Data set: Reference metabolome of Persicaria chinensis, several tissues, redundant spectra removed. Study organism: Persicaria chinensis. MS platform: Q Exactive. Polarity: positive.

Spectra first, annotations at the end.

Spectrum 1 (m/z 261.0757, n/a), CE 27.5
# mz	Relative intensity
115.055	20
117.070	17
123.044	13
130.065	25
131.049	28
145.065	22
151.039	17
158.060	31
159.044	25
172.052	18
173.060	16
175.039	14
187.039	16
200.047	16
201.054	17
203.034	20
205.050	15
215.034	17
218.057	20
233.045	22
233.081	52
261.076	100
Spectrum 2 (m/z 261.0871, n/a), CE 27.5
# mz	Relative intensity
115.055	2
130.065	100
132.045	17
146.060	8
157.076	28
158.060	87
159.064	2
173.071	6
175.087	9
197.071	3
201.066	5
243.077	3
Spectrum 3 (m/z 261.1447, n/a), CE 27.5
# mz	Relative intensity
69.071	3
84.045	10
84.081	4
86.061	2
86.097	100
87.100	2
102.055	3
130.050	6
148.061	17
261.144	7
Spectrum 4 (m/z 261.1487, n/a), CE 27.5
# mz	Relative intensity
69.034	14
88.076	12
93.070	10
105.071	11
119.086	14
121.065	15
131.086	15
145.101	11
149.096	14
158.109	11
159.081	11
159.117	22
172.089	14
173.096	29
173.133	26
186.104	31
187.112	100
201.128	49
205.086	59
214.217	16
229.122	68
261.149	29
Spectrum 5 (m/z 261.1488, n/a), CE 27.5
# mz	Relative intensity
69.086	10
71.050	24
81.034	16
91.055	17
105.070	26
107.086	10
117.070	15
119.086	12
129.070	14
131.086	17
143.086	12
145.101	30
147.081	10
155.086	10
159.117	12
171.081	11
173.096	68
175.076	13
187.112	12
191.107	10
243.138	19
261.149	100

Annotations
1 (261.0757): Ion formula C14H13O5+; adduct and structure open.
Peak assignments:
  261.076 precursor
  233.081 C13H13O4+ (CO lost)
  233.045 C12H9O5+ (C2H4 lost)
  218.057 C12H10O4+•
  215.034 C12H7O4+ (C2H6O lost)
  205.050 C11H9O4+ (C3H4O lost)
  203.034 C11H7O4+ (C3H6O lost)
  201.054 C12H9O3+ (C2H4O2 lost)
  200.047 C12H8O3+•
  187.039 C11H7O3+ (C3H6O2 lost)
  175.039 C10H7O3+ (C4H6O2 lost)
  173.060 C11H9O2+ (C3H4O3 lost)
  172.052 C11H8O2+•
  159.044 C10H7O2+
  151.039 C8H7O3+
  145.065 C10H9O+
  131.049 C9H7O+
  123.044 C7H7O2+
  117.070 C9H9+
  115.055 C9H7+
2 (261.0871): Ion formula C13H13N2O4+; adduct and structure open.
Peak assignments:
  201.066 C11H9N2O2+ (C2H4O2 lost)
  175.087 C10H11N2O+ (C3H2O3 lost)
  173.071 C10H9N2O+ (C3H4O3 lost)
  158.060 C10H8NO+
  157.076 C10H9N2+
  146.060 C9H8NO+
  132.045 C8H6NO+
  130.065 C9H8N+
3 (261.1447): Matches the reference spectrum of Leu-Glu. Formula C11H20N2O5, ion [M+H]+, structure CC(C)CC(N)C(=O)NC(CCC(=O)O)C(=O)O. The spectrum does not separate it from Isoleucylglutamate (CCC(C)C(N)C(=O)NC(CCC(=O)O)C(=O)O). Class: Organic acids and derivatives / Carboxylic acids and derivatives.
Peak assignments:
  261.144 precursor
  148.061 C5H10NO4+
  130.050 C5H8NO3+
  102.055 C4H8NO2+
  86.097 C5H12N+
  84.081 C5H10N+
  84.045 C4H6NO+
  69.071 C5H9+
4 (261.1487): Ion formula C16H21O3+; adduct and structure open.
Peak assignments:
  261.149 precursor
  229.122 C15H17O2+ (CH4O lost)
  205.086 C12H13O3+ (C4H8 lost)
  201.128 C14H17O+ (C2H4O2 lost)
  187.112 C13H15O+ (C3H6O2 lost)
  186.104 C13H14O+•
  173.133 C13H17+ (C3H4O3 lost)
  173.096 C12H13O+ (C4H8O2 lost)
  172.089 C12H12O+•
  159.117 C12H15+
  159.081 C11H11O+
  158.109 C12H14+•
  149.096 C10H13O+
  145.101 C11H13+
  131.086 C10H11+
  121.065 C8H9O+
  119.086 C9H11+
  105.071 C8H9+
  93.070 C7H9+
  69.034 C4H5O+
5 (261.1488): Level 3: related to the [M+H]+ ion of parthenolide, C=C1C(=O)OC2C1CCC(C)=CCCC1(C)OC21, with +C (+12.0000 Da). So [M+H]+ of C16H20O3. The formula is firmer than the structure.
Peak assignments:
  261.149 precursor
  243.138 C16H19O2+ (H2O lost)
  191.107 C12H15O2+ (C4H6O lost)
  175.076 C11H11O2+ (C5H10O lost)
  173.096 C12H13O+ (C4H8O2 lost)
  171.081 C12H11O+ (C4H10O2 lost)
  159.117 C12H15+
  155.086 C12H11+
  147.081 C10H11O+
  145.101 C11H13+
  143.086 C11H11+
  131.086 C10H11+
  129.070 C10H9+
  119.086 C9H11+
  117.070 C9H9+
  107.086 C8H11+
  105.070 C8H9+
  91.055 C7H7+
